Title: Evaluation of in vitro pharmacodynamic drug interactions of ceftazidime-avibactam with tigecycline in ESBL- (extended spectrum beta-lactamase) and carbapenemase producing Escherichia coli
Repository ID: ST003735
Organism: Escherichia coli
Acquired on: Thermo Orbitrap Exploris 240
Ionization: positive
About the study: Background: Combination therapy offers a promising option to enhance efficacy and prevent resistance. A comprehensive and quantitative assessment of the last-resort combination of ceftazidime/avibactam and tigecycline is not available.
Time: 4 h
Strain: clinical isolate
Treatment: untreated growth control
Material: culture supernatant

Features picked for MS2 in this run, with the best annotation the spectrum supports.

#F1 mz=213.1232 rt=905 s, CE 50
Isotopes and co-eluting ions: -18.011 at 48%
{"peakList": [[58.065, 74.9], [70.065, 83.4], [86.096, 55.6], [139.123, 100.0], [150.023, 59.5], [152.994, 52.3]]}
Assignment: The ion is C10H17N2O3+.
Peak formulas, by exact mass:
  58.065 C3H8N+
  70.065 C4H8N+
  86.096 C5H12N+
  139.123 C8H15N2+ (C2H2O3 lost)
Structure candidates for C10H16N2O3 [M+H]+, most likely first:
  Pro-Pro, O=C(O)C1CCCN1C(=O)C1CCCN1 0.06
  staphyloamide B, CC(C)C1NC(=O)C2(O)CCCN2C1=O 0.04
  not listed 0.90

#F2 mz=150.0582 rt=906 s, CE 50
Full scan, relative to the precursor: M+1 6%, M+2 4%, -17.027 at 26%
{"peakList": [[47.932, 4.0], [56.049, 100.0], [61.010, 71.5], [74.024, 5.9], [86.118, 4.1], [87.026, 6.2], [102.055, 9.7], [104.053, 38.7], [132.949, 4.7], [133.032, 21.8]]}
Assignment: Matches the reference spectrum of Methionine. Formula C5H11NO2S, ion [M+H]+, structure CSCCC(N)C(=O)O. Regioisomers cannot be ruled out by MS2. (Organic acids and derivatives > Carboxylic acids and derivatives).
Peak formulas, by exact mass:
  56.049 C3H6N+ (C2H6O2S lost)
  61.010 C2H5S+ (C3H7NO2 lost)
  102.055 C4H8NO2+ (CH4S lost)
  104.053 C4H10NS+ (CH2O2 lost)
  133.032 C5H9O2S+ (NH3 lost)

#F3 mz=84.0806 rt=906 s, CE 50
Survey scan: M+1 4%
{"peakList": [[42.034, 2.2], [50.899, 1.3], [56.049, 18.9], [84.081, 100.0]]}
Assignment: The ion is C5H10N+. Possibly formed in the source.
Peak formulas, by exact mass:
  42.034 C2H4N+ (C3H6 lost)
  56.049 C3H6N+ (C2H4 lost)
  84.081 C5H10N+ (precursor)

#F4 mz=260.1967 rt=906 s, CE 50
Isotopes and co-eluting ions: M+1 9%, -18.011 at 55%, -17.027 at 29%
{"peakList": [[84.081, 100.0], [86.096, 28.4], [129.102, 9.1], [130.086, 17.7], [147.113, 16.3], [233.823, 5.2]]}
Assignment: [M+H]+, C12H25N3O3, CC(C)CC(NC(=O)C(N)CCCCN)C(=O)O, H-Lys-Leu-OH [level 2] Could also be isoleucyl-lysine (CCC(C)C(N)C(=O)NC(CCCCN)C(=O)O). Class: Organic acids and derivatives > Carboxylic acids and derivatives.
Peak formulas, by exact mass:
  84.081 C5H10N+
  86.096 C5H12N+
  129.102 C6H13N2O+
  130.086 C6H12NO2+
  147.113 C6H15N2O2+

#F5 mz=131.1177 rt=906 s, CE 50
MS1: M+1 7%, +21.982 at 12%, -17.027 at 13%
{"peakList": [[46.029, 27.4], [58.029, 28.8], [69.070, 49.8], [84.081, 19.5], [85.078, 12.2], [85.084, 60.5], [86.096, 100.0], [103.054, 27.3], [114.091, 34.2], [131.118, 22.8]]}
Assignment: C6H15N2O+; most likely C6H14N2O as [M+H]+. No structure assigned. Likely class: Carboxylic acids and derivatives.
Peak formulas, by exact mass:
  46.029 CH4NO+ (C5H11N lost)
  58.029 C2H4NO+ (C4H11N lost)
  69.070 C5H9+ (CH6N2O lost)
  84.081 C5H10N+ (CH5NO lost)
  86.096 C5H12N+ (CH3NO lost)
  114.091 C6H12NO+ (NH3 lost)
  131.118 C6H15N2O+ (precursor)
Structure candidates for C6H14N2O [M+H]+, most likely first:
  N-(5-aminopentyl)formamide, NCCCCCNC=O 0.45
  not listed 0.55

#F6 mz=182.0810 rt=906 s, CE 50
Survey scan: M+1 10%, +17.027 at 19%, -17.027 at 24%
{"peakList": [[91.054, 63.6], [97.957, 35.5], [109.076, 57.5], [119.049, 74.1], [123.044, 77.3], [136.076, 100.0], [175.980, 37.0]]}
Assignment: Best structure, with high confidence: Tyrosine, NC(Cc1ccc(O)cc1)C(=O)O (C9H11NO3, [M+H]+). Likely class: Carboxylic acids and derivatives.
Peak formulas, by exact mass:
  91.054 C7H7+ benzyl/tropylium
  119.049 C8H7O+ (CH5NO2 lost)
  123.044 C7H7O2+ (C2H5NO lost)
  136.076 C8H10NO+ tyrosine immonium
Structure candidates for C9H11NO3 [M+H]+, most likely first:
  Tyrosine, NC(Cc1ccc(O)cc1)C(=O)O 0.91
  not listed 0.09

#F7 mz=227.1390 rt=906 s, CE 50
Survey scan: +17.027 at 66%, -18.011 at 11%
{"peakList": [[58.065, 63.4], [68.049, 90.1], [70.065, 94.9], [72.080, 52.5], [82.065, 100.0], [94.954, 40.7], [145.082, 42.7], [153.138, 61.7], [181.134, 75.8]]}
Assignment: C11H19N2O3+; most likely C11H18N2O3 as [M+H]+. No structure assigned. Likely class: Carboxylic acids and derivatives.
Peak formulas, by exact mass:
  58.065 C3H8N+
  68.049 C4H6N+
  70.065 C4H8N+
  72.080 C4H10N+
  82.065 C5H8N+
  153.138 C9H17N2+ (C2H2O3 lost)
  181.134 C10H17N2O+ (CH2O2 lost)
Structure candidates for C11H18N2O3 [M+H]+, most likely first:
  cyclo(L-Leu-L-4-Hyp), CC(C)CC1NC(=O)C2CC(O)CN2C1=O 0.12
  CC(C)CC1NC(=O)C2C(O)CCN2C1=O 0.10
  CCC(C)C1NC(=O)C2C(O)CCN2C1=O 0.07
  CCC(C)C1NC(=O)C2CCC(O)N2C1=O 0.04
  Staphyloamide A, CCC(C)C1NC(=O)C2(O)CCCN2C1=O 0.04
  not listed 0.63

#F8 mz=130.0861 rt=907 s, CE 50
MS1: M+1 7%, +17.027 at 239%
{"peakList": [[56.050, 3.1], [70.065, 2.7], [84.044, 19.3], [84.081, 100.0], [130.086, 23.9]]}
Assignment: The ion is C6H12NO2+. Likely class: Carboxylic acids and derivatives.
Peak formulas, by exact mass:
  84.044 C4H6NO+ (C2H6O lost)
  84.081 C5H10N+ (CH2O2 lost)
  130.086 C6H12NO2+ (precursor)

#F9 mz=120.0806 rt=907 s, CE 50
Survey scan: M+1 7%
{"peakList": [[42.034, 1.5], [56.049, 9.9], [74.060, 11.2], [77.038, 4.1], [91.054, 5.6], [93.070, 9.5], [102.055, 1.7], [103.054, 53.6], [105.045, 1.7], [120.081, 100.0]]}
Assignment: The ion is C8H10N+. Possibly formed in the source.
Peak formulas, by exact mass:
  56.049 C3H6N+ (C5H4 lost)
  77.038 C6H5+ (C2H5N lost)
  91.054 C7H7+ (CH3N lost)
  93.070 C7H9+ (HCN lost)
  103.054 C8H7+ (NH3 lost)
  120.081 C8H10N+ (precursor)

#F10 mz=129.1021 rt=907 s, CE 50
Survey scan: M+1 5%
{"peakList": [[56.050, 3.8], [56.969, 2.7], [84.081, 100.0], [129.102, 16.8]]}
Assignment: The ion is C6H13N2O+. Likely class: Carboxylic acids and derivatives. Possibly formed in the source.
Peak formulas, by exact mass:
  84.081 C5H10N+ (CH3NO lost)
  129.102 C6H13N2O+ (precursor)

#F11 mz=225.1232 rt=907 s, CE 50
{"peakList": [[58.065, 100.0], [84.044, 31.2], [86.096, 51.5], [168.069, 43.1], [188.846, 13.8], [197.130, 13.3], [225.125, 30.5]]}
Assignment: The ion is C11H17N2O3+.
Peak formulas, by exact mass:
  58.065 C3H8N+
  84.044 C4H6NO+
  86.096 C5H12N+
  225.125 C11H17N2O3+ (precursor)

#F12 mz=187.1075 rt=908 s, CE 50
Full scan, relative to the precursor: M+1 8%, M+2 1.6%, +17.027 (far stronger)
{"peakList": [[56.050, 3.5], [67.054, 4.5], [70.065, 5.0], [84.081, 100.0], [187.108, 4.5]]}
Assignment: The ion is C8H15N2O3+. Likely class: Carboxylic acids and derivatives.
Peak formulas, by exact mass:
  67.054 C5H7+
  70.065 C4H8N+
  84.081 C5H10N+
  187.108 C8H15N2O3+ (precursor)

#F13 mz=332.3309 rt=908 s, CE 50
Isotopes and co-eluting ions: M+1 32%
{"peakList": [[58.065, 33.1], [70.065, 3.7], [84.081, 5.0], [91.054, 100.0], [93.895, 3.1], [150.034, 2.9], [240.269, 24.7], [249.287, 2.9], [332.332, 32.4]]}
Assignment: The ion is C23H42N+. Likely class: Benzene and substituted derivatives.
Peak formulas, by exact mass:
  58.065 C3H8N+
  84.081 C5H10N+
  91.054 C7H7+
  240.269 C16H34N+ (C7H8 lost)
  332.332 C23H42N+ (precursor)

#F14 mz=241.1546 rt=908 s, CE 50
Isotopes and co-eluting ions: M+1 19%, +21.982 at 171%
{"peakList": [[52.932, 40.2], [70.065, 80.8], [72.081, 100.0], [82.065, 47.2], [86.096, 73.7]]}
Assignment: The ion is C12H21N2O3+.
Peak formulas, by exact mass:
  70.065 C4H8N+
  72.081 C4H10N+
  82.065 C5H8N+
  86.096 C5H12N+

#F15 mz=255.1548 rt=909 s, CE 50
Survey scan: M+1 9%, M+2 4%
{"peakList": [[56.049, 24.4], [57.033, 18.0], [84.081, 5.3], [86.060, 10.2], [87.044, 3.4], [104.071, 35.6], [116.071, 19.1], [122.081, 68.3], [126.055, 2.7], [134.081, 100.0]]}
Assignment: C9H23N2O6+; most likely C9H22N2O6 as [M+H]+. No structure assigned.
Peak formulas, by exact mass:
  56.049 C3H6N+
  57.033 C3H5O+
  84.081 C5H10N+
  86.060 C4H8NO+
  104.071 C4H10NO2+
  116.071 C5H10NO2+
  122.081 C4H12NO3+
  134.081 C5H12NO3+
Structure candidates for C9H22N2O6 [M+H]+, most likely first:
  OCC(CO)(CO)NCNC(CO)(CO)CO (in silico) 0.21
  not listed 0.79

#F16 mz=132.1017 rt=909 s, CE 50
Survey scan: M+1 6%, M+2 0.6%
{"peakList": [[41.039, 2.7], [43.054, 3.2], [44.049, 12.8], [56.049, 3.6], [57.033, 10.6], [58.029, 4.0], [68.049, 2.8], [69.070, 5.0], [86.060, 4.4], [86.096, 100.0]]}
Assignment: Formula C6H13NO2, ion [M+H]+. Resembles Leucine (CC(C)CC(N)C(=O)O) but not peak for peak; possibly an isomer. The spectrum does not separate it from Norleucine (CCCCC(N)C(=O)O). Class: Organic acids and derivatives > Carboxylic acids and derivatives.
Peak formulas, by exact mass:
  41.039 C3H5+ (C3H9NO2 lost)
  43.054 C3H7+ (C3H7NO2 lost)
  44.049 C2H6N+ (C4H8O2 lost)
  69.070 C5H9+ (CH5NO2 lost)
  86.096 C5H12N+ (CH2O2 lost)

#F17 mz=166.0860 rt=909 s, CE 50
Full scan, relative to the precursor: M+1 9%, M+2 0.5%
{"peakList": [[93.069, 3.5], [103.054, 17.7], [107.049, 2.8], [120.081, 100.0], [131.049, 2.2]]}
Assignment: [M+H]+, C9H11NO2, NC(Cc1ccccc1)C(=O)O, Phenylalanine [level 2]. Belongs to Organic acids and derivatives / Carboxylic acids and derivatives.
Peak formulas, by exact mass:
  93.069 C7H9+ (C2H3NO2 lost)
  103.054 C8H7+ (CH5NO2 lost)
  107.049 C7H7O+ (C2H5NO lost)
  120.081 C8H10N+ (CH2O2 lost)
  131.049 C9H7O+ (H2O + NH3 lost)

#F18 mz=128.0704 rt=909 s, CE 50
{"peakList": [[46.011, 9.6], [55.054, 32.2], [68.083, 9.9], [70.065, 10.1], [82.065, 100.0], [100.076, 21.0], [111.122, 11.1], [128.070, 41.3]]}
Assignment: The ion is C6H10NO2+.
Peak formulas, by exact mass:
  55.054 C4H7+ (C2H3NO2 lost)
  70.065 C4H8N+ (C2H2O2 lost)
  82.065 C5H8N+ (CH2O2 lost)
  100.076 C5H10NO+ (CO lost)
  128.070 C6H10NO2+ (precursor)

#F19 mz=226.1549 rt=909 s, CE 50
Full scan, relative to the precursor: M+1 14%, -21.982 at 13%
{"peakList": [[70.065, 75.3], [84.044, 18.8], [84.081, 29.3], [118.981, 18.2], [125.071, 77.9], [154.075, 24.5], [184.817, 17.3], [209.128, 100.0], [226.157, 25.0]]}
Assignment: C11H20N3O2+; most likely C11H19N3O2 as [M+H]+. No structure assigned. Likely class: Carboxylic acids and derivatives.
Peak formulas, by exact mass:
  70.065 C4H8N+
  84.044 C4H6NO+
  84.081 C5H10N+
  125.071 C6H9N2O+
  154.075 C7H10N2O2+•
  209.128 C11H17N2O2+ (NH3 lost)
  226.157 C11H20N3O2+ (precursor)
Structure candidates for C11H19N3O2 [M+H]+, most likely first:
  NCCCCC1NC(=O)C2CCCN2C1=O 0.30
  not listed 0.70

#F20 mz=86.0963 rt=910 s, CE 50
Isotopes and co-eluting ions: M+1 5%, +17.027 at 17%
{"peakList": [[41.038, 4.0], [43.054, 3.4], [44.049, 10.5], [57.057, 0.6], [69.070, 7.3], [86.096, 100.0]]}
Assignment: The ion is C5H12N+.
Peak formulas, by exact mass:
  41.038 C3H5+ (C2H7N lost)
  43.054 C3H7+ (C2H5N lost)
  44.049 C2H6N+ (C3H6 lost)
  69.070 C5H9+ (NH3 lost)
  86.096 C5H12N+ (precursor)

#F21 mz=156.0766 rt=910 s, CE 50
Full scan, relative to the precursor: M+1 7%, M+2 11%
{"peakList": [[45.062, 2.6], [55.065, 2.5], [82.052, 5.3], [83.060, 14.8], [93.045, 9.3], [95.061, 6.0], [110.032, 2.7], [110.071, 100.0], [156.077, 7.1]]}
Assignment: C6H9N3O2, seen as [M+H]+. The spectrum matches histidine, NC(Cc1cnc[nH]1)C(=O)O (MSI level 2). Regioisomers cannot be ruled out by MS2. Class: Carboxylic acids and derivatives.
Peak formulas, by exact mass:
  83.060 C4H7N2+ (*Cc1cnc[nH]1)
  93.045 C5H5N2+ (CH5NO2 lost)
  95.061 C5H7N2+ (CH3NO2 lost)
  110.071 C5H8N3+ histidine immonium
  156.077 C6H10N3O2+ (precursor)

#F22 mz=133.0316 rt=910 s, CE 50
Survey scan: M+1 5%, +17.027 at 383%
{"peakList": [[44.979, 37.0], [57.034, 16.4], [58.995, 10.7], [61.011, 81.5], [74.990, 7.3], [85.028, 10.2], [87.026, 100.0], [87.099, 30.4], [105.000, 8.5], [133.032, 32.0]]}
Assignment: The ion is C5H9O2S+.
Peak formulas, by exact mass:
  44.979 CHS+ (C4H8O2 lost)
  57.034 C3H5O+ (C2H4OS lost)
  58.995 C2H3S+ (C3H6O2 lost)
  61.011 C2H5S+ (C3H4O2 lost)
  74.990 C2H3OS+ (C3H6O lost)
  85.028 C4H5O2+ (CH4S lost)
  87.026 C4H7S+ (CH2O2 lost)
  105.000 C3H5O2S+ (C2H4 lost)
  133.032 C5H9O2S+ (precursor)

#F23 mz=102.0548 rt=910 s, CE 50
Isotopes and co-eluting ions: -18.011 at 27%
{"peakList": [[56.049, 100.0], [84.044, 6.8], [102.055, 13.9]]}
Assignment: The ion is C4H8NO2+. Possibly formed in the source.
Peak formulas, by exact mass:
  56.049 C3H6N+ (CH2O2 lost)
  84.044 C4H6NO+ (H2O lost)
  102.055 C4H8NO2+ (precursor)

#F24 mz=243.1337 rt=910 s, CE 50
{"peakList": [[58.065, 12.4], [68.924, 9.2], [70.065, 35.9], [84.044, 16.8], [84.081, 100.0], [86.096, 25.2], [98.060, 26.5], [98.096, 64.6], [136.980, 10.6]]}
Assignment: The ion is C11H19N2O4+.
Peak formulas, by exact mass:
  58.065 C3H8N+
  70.065 C4H8N+
  84.044 C4H6NO+
  84.081 C5H10N+
  86.096 C5H12N+
  98.060 C5H8NO+
  98.096 C6H12N+

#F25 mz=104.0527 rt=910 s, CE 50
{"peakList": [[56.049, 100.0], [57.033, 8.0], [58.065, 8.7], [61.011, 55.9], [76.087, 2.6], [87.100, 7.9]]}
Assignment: The ion is C4H10NS+. Possibly formed in the source.
Peak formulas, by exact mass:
  56.049 C3H6N+ (CH4S lost)
  58.065 C3H8N+ (CH2S lost)
  61.011 C2H5S+ (C2H5N lost)

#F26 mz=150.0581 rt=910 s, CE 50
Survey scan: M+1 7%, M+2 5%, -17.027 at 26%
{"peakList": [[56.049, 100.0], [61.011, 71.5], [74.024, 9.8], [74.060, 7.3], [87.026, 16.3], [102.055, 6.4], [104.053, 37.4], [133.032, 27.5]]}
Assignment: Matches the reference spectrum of Methionine. Formula C5H11NO2S, ion [M+H]+, structure CSCCC(N)C(=O)O. No standard was run, so an isomer is possible. Compound class: Organic acids and derivatives / Carboxylic acids and derivatives.
Peak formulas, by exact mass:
  56.049 C3H6N+ (C2H6O2S lost)
  61.011 C2H5S+ (C3H7NO2 lost)
  74.024 C2H4NO2+ (C3H8S lost)
  74.060 C3H8NO+ (C2H4OS lost)
  87.026 C4H7S+ (CH5NO2 lost)
  102.055 C4H8NO2+ (CH4S lost)
  104.053 C4H10NS+ (CH2O2 lost)
  133.032 C5H9O2S+ (NH3 lost)

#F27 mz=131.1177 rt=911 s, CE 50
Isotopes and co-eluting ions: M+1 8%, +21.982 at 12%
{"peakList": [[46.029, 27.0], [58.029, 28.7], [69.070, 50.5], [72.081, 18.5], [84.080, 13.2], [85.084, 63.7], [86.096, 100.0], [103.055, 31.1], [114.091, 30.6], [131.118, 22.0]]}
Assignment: C6H15N2O+; most likely C6H14N2O as [M+H]+. No structure assigned. Likely class: Carboxylic acids and derivatives.
Peak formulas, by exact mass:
  46.029 CH4NO+ (C5H11N lost)
  58.029 C2H4NO+ (C4H11N lost)
  69.070 C5H9+ (CH6N2O lost)
  72.081 C4H10N+ (C2H5NO lost)
  84.080 C5H10N+ (CH5NO lost)
  86.096 C5H12N+ (CH3NO lost)
  114.091 C6H12NO+ (NH3 lost)
  131.118 C6H15N2O+ (precursor)
Structure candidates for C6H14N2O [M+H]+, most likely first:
  N-(5-aminopentyl)formamide, NCCCCCNC=O 0.45
  not listed 0.55

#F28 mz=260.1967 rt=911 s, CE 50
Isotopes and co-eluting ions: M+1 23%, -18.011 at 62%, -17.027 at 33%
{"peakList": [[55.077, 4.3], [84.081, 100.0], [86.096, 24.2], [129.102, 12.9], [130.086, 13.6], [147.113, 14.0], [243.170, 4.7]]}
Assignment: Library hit: H-Lys-Leu-OH; C12H25N3O3; [M+H]+; CC(C)CC(NC(=O)C(N)CCCCN)C(=O)O. The spectrum does not separate it from Lysyl-Isoleucine (CCC(C)C(NC(=O)C(N)CCCCN)C(=O)O). Belongs to Carboxylic acids and derivatives.
Peak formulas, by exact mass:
  84.081 C5H10N+
  86.096 C5H12N+
  129.102 C6H13N2O+
  130.086 C6H12NO2+
  147.113 C6H15N2O2+
  243.170 C12H23N2O3+ (NH3 lost)

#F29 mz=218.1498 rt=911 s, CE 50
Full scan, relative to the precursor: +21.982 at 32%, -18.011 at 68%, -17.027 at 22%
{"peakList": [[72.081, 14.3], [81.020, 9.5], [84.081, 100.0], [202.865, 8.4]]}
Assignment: The ion is C9H20N3O3+. Likely class: Carboxylic acids and derivatives.
Peak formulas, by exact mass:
  72.081 C4H10N+
  84.081 C5H10N+

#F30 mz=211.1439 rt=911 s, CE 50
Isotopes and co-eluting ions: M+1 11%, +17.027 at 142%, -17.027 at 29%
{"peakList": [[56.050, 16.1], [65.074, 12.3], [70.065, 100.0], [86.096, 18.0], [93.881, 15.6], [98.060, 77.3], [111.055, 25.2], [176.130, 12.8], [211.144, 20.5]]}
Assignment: The ion is C11H19N2O2+. Likely class: Carboxylic acids and derivatives.
Peak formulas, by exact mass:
  56.050 C3H6N+
  70.065 C4H8N+
  86.096 C5H12N+
  98.060 C5H8NO+
  111.055 C5H7N2O+
  176.130 C11H16N2+•
  211.144 C11H19N2O2+ (precursor)
